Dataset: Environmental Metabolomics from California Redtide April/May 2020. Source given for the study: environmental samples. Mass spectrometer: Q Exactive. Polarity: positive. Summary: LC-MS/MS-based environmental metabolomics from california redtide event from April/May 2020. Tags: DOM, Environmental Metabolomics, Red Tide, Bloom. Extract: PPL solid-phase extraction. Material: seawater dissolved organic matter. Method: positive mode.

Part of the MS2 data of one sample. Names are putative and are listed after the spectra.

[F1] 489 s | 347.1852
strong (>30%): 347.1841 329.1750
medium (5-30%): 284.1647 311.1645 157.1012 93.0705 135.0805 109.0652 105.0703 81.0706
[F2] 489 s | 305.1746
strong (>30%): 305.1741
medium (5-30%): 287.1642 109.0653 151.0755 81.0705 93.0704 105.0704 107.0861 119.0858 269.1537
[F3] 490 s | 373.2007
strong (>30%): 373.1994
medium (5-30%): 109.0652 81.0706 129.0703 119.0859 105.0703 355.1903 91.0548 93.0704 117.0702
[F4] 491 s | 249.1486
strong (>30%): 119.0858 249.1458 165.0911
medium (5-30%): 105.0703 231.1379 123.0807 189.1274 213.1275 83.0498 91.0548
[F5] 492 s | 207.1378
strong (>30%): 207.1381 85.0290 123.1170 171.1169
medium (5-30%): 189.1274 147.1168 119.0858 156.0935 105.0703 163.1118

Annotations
F1 (347.1852): Composition C20H27O5+; not identified further.
Fragment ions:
- 347.1841 C20H27O5+ precursor
- 329.1750 C20H25O4+
- 311.1645 C20H23O3+
- 157.1012 C12H13+
- 135.0805 C9H11O+
- 109.0652 C7H9O+
- 105.0703 C8H9+
- 93.0705 C7H9+
- 81.0706 C6H9+
F2 (305.1746): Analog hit: 12,15-dihydroxy-7-methyl-8-oxabicyclo[11.3.0]hexadeca-2,10-dien-9-one | CC1CCCC=CC2CC(O)CC2C(O)C=CC(=O)O1 | [M+H-H2O]+ | delta +42.0106 | +C2H2O. Ion formula C18H25O4+. Likely change: an acetyl group added. Treat the relationship as a lead only.
Fragment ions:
- 305.1741 C18H25O4+ precursor
- 287.1642 C18H23O3+
- 269.1537 C18H21O2+
- 151.0755 C9H11O2+
- 119.0858 C9H11+
- 109.0653 C7H9O+
- 107.0861 C8H11+
- 105.0704 C8H9+
- 93.0704 C7H9+
- 81.0705 C6H9+
F3 (373.2007): Composition C22H29O5+; not identified further.
Fragment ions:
- 373.1994 C22H29O5+ precursor
- 355.1903 C22H27O4+
- 129.0703 C10H9+
- 119.0859 C9H11+
- 117.0702 C9H9+
- 109.0652 C7H9O+
- 105.0703 C8H9+
- 93.0704 C7H9+
- 91.0548 C7H7+
- 81.0706 C6H9+
F4 (249.1486): C15H20O3, [M+H]+: parthenolide or an isomer (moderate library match). C=C1C(=O)OC2C1CCC(C)=CCCC1(C)OC21 Could also be Damsin (C=C1C(=O)OC2C1CCC(C)C1CCC(=O)C12C).
Fragment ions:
- 231.1379 C15H19O2+
- 213.1275 C15H17O+
- 189.1274 C13H17O+
- 123.0807 C8H11O+
- 119.0858 C9H11+
- 105.0703 C8H9+
- 91.0548 C7H7+
F5 (207.1378): Composition C13H19O2+; not identified further.
Fragment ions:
- 207.1381 C13H19O2+ precursor
- 189.1274 C13H17O+
- 171.1169 C13H15+
- 163.1118 C11H15O+
- 156.0935 C12H12+•
- 147.1168 C11H15+
- 123.1170 C9H15+
- 119.0858 C9H11+
- 105.0703 C8H9+
- 85.0290 C4H5O2+
